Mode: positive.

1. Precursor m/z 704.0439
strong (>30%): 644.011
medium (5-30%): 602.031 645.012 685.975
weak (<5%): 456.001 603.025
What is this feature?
Level 4: C19H21ClF3N3O20 | [M+H]+. Retention time: 0.1 min.
Peaks:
  644.011: C18H18ClF3NO19+ (loss of CH4N2O)

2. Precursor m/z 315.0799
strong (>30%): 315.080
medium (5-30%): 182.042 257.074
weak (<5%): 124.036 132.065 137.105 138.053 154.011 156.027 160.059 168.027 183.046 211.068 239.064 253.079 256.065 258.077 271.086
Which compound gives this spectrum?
Level 2: EDTA | C10H16N2O8 | [M+Na]+ | O=C(O)CN(CCN(CC(=O)O)CC(=O)O)CC(=O)O. (Organic acids and derivatives / Carboxylic acids and derivatives). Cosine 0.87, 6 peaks. Retention time: 0.3 min.
Peaks:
  138.053: C5H9NNaO2+
  154.011: C4H5NNaO4+
  156.027: C4H7NNaO4+
  182.042: C6H9NNaO4+
  239.064: C8H12N2NaO5+ (loss of C2H4O3)
  257.074: C8H14N2NaO6+ (loss of C2H2O2)
  315.080: C10H16N2NaO8+ (precursor)

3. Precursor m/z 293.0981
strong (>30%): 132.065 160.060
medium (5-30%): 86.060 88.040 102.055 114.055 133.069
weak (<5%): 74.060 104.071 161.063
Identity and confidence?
Neutral formula C10H16N2O8 ([M+H]+); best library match EDTA, SMILES C(CN(CC(=O)O)CC(=O)O)N(CC(=O)O)CC(=O)O. Compound class: Organic acids and derivatives > Carboxylic acids and derivatives. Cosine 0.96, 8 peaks. Retention time: 0.3 min.
Peaks:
  74.060: C3H8NO+
  86.060: C4H8NO+
  88.040: C3H6NO2+
  102.055: C4H8NO2+
  104.071: C4H10NO2+
  114.055: C5H8NO2+
  132.065: C5H10NO3+
  160.060: C6H10NO4+ (*CCN(CC(=O)O)CC(=O)O)

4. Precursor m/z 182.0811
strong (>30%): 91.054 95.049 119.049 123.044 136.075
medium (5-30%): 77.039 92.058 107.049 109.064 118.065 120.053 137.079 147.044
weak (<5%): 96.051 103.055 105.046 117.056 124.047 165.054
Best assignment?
[M+H]+ of Tyrosine (C9H11NO3); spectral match. NC(Cc1ccc(O)cc1)C(=O)O. Belongs to Organic acids and derivatives > Carboxylic acids and derivatives. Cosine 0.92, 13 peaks. Retention time: 0.4 min.
Peaks:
  77.039: C6H5+ phenyl
  91.054: C7H7+ benzyl/tropylium
  95.049: C6H7O+ (*c1ccc(O)cc1)
  103.055: C8H7+ (loss of CH5NO3)
  107.049: C7H7O+ hydroxybenzyl
  109.064: C7H9O+ (*Cc1ccc(O)cc1)
  118.065: C8H8N+ (loss of CH2O2 + H2O)
  119.049: C8H7O+ (loss of CH5NO2)
  123.044: C7H7O2+ (loss of C2H5NO)
  136.075: C8H10NO+ tyrosine immonium
  147.044: C9H7O2+ (loss of H2O + NH3)
  165.054: C9H9O3+ (loss of NH3)

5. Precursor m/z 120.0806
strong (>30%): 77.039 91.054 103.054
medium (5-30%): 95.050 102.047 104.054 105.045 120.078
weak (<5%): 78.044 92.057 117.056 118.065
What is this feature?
Ion formula C8H10N+; adduct and structure open. Estimated probability 1.00. Retention time: 0.5 min.
Peaks:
  77.039: C6H5+ (loss of C2H5N)
  91.054: C7H7+ (loss of CH3N)
  103.054: C8H7+ (loss of NH3)

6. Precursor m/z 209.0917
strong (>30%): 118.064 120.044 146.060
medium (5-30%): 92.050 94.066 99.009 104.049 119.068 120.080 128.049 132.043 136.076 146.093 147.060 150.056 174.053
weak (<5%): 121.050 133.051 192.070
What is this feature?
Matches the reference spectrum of Kynurenine. Formula C10H12N2O3, ion [M+H]+, structure c1ccc(N)c(C(=O)CC(N)C(=O)O)c1. (Organooxygen compounds). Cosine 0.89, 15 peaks. Retention time: 0.5 min.
Peaks:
  92.050: C6H6N+ (*c1ccccc1N)
  104.049: C7H6N+
  118.064: C8H8N+ (loss of C2H5NO3)
  120.044: C7H6NO+ (*C(=O)c1ccccc1N)
  128.049: C9H6N+ (loss of CH7NO3)
  132.043: C8H6NO+ (loss of C2H7NO2)
  136.076: C8H10NO+ (*CC(=O)c1ccccc1N)
  146.060: C9H8NO+ (loss of CH5NO2)

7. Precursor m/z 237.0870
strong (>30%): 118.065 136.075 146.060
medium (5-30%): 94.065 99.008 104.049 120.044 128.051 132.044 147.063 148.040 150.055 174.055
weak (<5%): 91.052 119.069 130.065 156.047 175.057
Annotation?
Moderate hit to Formylkynurenine, NC(CC(=O)c1ccccc1NC=O)C(=O)O; C11H12N2O4 as [M+H]+. The formula is firmer than the structure. (Organic oxygen compounds > Organooxygen compounds). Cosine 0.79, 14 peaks. Retention time: 0.6 min.
Peaks:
  94.065: C6H8N+
  99.008: C4H3O3+
  104.049: C7H6N+
  118.065: C8H8N+
  120.044: C7H6NO+
  130.065: C9H8N+
  132.044: C8H6NO+
  136.075: C8H10NO+
  146.060: C9H8NO+ (loss of C2H5NO3)
  148.040: C8H6NO2+ (loss of C3H7NO2)
  150.055: C8H8NO2+ (loss of C3H5NO2)
  174.055: C10H8NO2+ (loss of CH5NO2)

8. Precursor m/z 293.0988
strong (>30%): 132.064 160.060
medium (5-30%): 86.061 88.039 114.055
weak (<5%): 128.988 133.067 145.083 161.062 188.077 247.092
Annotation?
[M+H]+, C10H16N2O8, O=C(O)CN(CCN(CC(=O)O)CC(=O)O)CC(=O)O, EDTA [level 2]. Class: Organic acids and derivatives > Carboxylic acids and derivatives. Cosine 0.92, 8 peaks. Retention time: 0.8 min.
Peaks:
  86.061: C4H8NO+
  88.039: C3H6NO2+
  114.055: C5H8NO2+
  132.064: C5H10NO3+
  160.060: C6H10NO4+ (*CCN(CC(=O)O)CC(=O)O)
  247.092: C9H15N2O6+ (loss of CH2O2)

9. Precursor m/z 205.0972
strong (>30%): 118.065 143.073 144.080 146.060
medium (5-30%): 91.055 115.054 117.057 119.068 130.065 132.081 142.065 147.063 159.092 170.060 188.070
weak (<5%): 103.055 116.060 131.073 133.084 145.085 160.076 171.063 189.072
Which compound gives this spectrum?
[M+H]+, C11H12N2O2, NC(Cc1c[nH]c2ccccc12)C(=O)O, Tryptophan [level 2]. Belongs to Organoheterocyclic compounds / Indoles and derivatives. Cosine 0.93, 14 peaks. Retention time: 0.9 min.
Peaks:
  91.055: C7H7+
  115.054: C9H7+ (loss of C2H6N2O2)
  117.057: C8H7N+•
  118.065: C8H8N+ (*c1c[nH]c2ccccc12)
  130.065: C9H8N+ indolylmethyl (quinolinium)
  132.081: C9H10N+ (*Cc1c[nH]c2ccccc12)
  142.065: C10H8N+ (loss of CH5NO2)
  143.073: C10H9N+•
  144.080: C10H10N+ (loss of CH3NO2)
  146.060: C9H8NO+ (loss of C2H5NO)
  159.092: C10H11N2+ tryptophan immonium
  170.060: C11H8NO+ (loss of H2O + NH3)
  188.070: C11H10NO2+ (loss of NH3)

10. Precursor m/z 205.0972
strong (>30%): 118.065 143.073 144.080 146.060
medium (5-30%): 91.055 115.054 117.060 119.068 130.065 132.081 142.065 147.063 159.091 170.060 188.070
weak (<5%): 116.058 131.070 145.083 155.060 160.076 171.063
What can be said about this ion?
[M+H]+ of Tryptophan (C11H12N2O2); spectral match. NC(Cc1c[nH]c2ccccc12)C(=O)O A positional isomer or stereoisomer could give the same spectrum. (Organoheterocyclic compounds / Indoles and derivatives). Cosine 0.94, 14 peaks. Retention time: 1.0 min.
Peaks:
  91.055: C7H7+
  115.054: C9H7+ (loss of C2H6N2O2)
  118.065: C8H8N+ (*c1c[nH]c2ccccc12)
  130.065: C9H8N+ indolylmethyl (quinolinium)
  132.081: C9H10N+ (*Cc1c[nH]c2ccccc12)
  142.065: C10H8N+ (loss of CH5NO2)
  143.073: C10H9N+•
  144.080: C10H10N+ (loss of CH3NO2)
  146.060: C9H8NO+ (loss of C2H5NO)
  159.091: C10H11N2+ tryptophan immonium
  170.060: C11H8NO+ (loss of H2O + NH3)
  188.070: C11H10NO2+ (loss of NH3)

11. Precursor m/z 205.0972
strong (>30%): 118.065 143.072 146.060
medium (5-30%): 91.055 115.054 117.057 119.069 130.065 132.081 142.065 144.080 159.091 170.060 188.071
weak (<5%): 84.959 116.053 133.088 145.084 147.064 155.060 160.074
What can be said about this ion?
[M+H]+, C11H12N2O2, NC(Cc1c[nH]c2ccccc12)C(=O)O, Tryptophan [level 2]. Class: Indoles and derivatives. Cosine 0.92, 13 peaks. Retention time: 1.1 min.
Peaks:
  91.055: C7H7+
  115.054: C9H7+ (loss of C2H6N2O2)
  117.057: C8H7N+•
  118.065: C8H8N+ (*c1c[nH]c2ccccc12)
  130.065: C9H8N+ indolylmethyl (quinolinium)
  132.081: C9H10N+ (*Cc1c[nH]c2ccccc12)
  142.065: C10H8N+ (loss of CH5NO2)
  143.072: C10H9N+•
  144.080: C10H10N+ (loss of CH3NO2)
  146.060: C9H8NO+ (loss of C2H5NO)
  159.091: C10H11N2+ tryptophan immonium
  170.060: C11H8NO+ (loss of H2O + NH3)
  188.071: C11H10NO2+ (loss of NH3)

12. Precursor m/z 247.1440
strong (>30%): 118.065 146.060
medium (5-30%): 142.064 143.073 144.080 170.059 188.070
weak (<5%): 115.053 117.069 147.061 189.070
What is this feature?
Ion formula C14H19N2O2+; adduct and structure open. Likely class: Carboxylic acids and derivatives. Estimated probability 1.00. Retention time: 1.5 min.
Peaks:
  117.069: C9H9+
  118.065: C8H8N+
  142.064: C10H8N+
  143.073: C10H9N+•
  144.080: C10H10N+
  146.060: C9H8NO+
  188.070: C11H10NO2+ (loss of C3H9N)

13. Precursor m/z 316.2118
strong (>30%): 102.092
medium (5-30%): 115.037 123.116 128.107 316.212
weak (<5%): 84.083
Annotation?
C16H30NO5+; most likely C16H29NO5 as [M+H]+. No structure assigned. Likely class: Fatty Acyls. Estimated probability 0.91. Retention time: 2.8 min.
Peaks:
  102.092: C5H12NO+
  123.116: C9H15+
  128.107: C7H14NO+
  316.212: C16H30NO5+ (precursor)
Ranked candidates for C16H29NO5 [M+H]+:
  COC(=O)CCC(=O)OCCN1C(C)(C)CC(O)CC1(C)C: 0.11
  CC1(C)CC(OC(=O)CCCC(=O)O)CC(C)(C)N1CCO (in silico): 0.03
  COC(=O)CCC(=O)OC1CC(C)(C)N(CCO)C(C)(C)C1 (in silico): 0.03
  not listed: 0.83

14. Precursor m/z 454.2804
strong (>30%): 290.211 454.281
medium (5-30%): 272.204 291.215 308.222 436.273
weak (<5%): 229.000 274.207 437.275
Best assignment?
C24H40NO7+; most likely C24H39NO7 as [M+H]+. No structure assigned. Estimated probability 0.87. Retention time: 4.5 min.
Peaks:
  290.211: C18H28NO2+
  308.222: C18H30NO3+
  454.281: C24H40NO7+ (precursor)

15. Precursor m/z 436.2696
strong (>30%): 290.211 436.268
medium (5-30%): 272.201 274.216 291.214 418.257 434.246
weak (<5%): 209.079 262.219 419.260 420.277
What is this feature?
Ion formula C24H38NO6+; adduct and structure open. Estimated probability 0.99. Retention time: 4.8 min.
Peaks:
  272.201: C18H26NO+
  274.216: C18H28NO+
  290.211: C18H28NO2+
  418.257: C24H36NO5+ (loss of H2O)
  436.268: C24H38NO6+ (precursor)

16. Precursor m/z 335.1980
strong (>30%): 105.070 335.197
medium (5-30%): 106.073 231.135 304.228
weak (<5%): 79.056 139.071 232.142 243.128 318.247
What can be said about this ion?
C19H23N6+; most likely C19H22N6 as [M+H]+. No structure assigned. Estimated probability 0.96. Retention time: 5.5 min.
Peaks:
  105.070: C8H9+
  231.135: C11H15N6+
  335.197: C19H23N6+ (precursor)
Ranked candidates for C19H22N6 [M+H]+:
  2-N,4-N-bis(2-phenylethyl)-1,3,5-triazine-2,4,6-triamine, Nc1nc(NCCc2ccccc2)nc(NCCc2ccccc2)n1: 0.05
  Cc1ccccc1CNc1nc(N)nc(NCc2ccccc2C)n1 (in silico): 0.05
  Cc1ccc(CNc2nc(N)nc(NCc3ccc(C)cc3)n2)cc1 (in silico): 0.03
  not listed: 0.87

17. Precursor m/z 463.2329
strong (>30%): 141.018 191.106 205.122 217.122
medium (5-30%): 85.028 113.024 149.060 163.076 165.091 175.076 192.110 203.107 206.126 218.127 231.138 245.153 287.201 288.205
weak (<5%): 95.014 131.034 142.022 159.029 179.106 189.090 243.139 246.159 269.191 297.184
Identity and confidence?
Ion formula C25H35O8+; adduct and structure open. Estimated probability 0.98. Retention time: 6.0 min.
Peaks:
  85.028: C4H5O2+
  113.024: C5H5O3+
  131.034: C5H7O4+
  141.018: C6H5O4+
  149.060: C9H9O2+
  163.076: C10H11O2+
  165.091: C10H13O2+
  175.076: C11H11O2+
  179.106: C11H15O2+
  191.106: C12H15O2+
  203.107: C13H15O2+
  205.122: C13H17O2+
  217.122: C14H17O2+
  231.138: C15H19O2+
  245.153: C16H21O2+
  287.201: C19H27O2+

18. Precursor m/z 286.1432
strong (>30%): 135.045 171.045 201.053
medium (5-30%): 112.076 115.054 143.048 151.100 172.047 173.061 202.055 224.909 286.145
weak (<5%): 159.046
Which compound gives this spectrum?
Putatively Piperine (C17H19NO3, [M+H]+): O=C(C=CC=Cc1ccc2c(c1)OCO2)N1CCCCC1. (Alkaloids and derivatives). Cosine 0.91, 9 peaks. Retention time: 6.1 min.
Peaks:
  112.076: C6H10NO+ (*C(=O)N1CCCCC1)
  115.054: C9H7+
  135.045: C8H7O2+
  173.061: C11H9O2+ (*C=CC=Cc1ccc2c(c1)OCO2)
  286.145: C17H20NO3+ (precursor)

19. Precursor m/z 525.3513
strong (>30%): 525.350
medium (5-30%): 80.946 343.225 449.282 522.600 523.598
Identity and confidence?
Unknown. Retention time: 8.2 min.

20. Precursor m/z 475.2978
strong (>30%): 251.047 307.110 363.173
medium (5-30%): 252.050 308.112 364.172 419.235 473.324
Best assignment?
C28H44O4P+; most likely C28H43O4P as [M+H]+. No structure assigned. Likely class: Organic phosphoric acids and derivatives. Estimated probability 0.90. Retention time: 8.5 min.
Peaks:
  251.047: C12H12O4P+
  307.110: C16H20O4P+
  363.173: C20H28O4P+
  419.235: C24H36O4P+ (loss of C4H8)
Ranked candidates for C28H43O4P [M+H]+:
  bis(2,4-ditert-butylphenyl) hydrogen phosphate, CC(C)(C)c1ccc(OP(=O)(O)Oc2ccc(C(C)(C)C)cc2C(C)(C)C)c(C(C)(C)C)c1: 0.30
  bis(2,6-ditert-butylphenyl) hydrogen phosphate, CC(C)(C)c1cccc(C(C)(C)C)c1OP(=O)(O)Oc1c(C(C)(C)C)cccc1C(C)(C)C: 0.07
  CC(C)(C)CC(C)(C)c1ccc(OP(=O)(O)Oc2ccc(C(C)(C)CC(C)(C)C)cc2)cc1: 0.04
  bis(3,5-ditert-butylphenyl) hydrogen phosphate, CC(C)(C)c1cc(OP(=O)(O)Oc2cc(C(C)(C)C)cc(C(C)(C)C)c2)cc(C(C)(C)C)c1: 0.03
  not listed: 0.56

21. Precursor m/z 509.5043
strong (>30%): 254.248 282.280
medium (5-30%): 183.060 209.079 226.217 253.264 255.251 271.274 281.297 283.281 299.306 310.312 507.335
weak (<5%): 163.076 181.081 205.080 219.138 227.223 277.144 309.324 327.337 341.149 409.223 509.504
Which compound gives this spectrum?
C32H65N2O2+; most likely C32H64N2O2 as [M+H]+. No structure assigned. Likely class: Fatty Acyls. Estimated probability 0.94. Retention time: 11.1 min.
Peaks:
  226.217: C14H28NO+
  253.264: C16H33N2+
  254.248: C16H32NO+
  271.274: C16H35N2O+
  282.280: C18H36NO+
  299.306: C18H39N2O+
  327.337: C20H43N2O+
  509.504: C32H65N2O2+ (precursor)
Ranked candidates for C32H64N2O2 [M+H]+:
  N-[2-(tetradecanoylamino)ethyl]hexadecanamide, CCCCCCCCCCCCCCCC(=O)NCCNC(=O)CCCCCCCCCCCCC: 0.50
  not listed: 0.50

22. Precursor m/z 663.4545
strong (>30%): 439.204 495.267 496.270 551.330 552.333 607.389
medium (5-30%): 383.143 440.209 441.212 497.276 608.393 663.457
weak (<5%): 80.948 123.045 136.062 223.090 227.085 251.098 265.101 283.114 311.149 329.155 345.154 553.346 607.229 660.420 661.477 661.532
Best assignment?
Level 2: Tris(2,4-di-tert-butylphenyl)phosphate | C42H63O4P | [M+H]+ | CC(C)(C)c1ccc(OP(=O)(Oc2ccc(C(C)(C)C)cc2C(C)(C)C)Oc2ccc(C(C)(C)C)cc2C(C)(C)C)c(C(C)(C)C)c1. (Organic phosphoric acids and derivatives). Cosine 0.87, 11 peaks. Retention time: 11.9 min.
Peaks:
  439.204: C26H32O4P+
  495.267: C30H40O4P+
  551.330: C34H48O4P+
  607.389: C38H56O4P+ (loss of C4H8)
  663.457: C42H64O4P+ (precursor)

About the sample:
Source: Homo sapiens
Acquired on: maXis
Preparation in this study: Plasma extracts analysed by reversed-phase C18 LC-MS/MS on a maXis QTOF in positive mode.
Material: blood plasma
Method: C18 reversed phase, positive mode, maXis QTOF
Project: ONR - Human-Plasma - QTOF
Tags: human, plasma
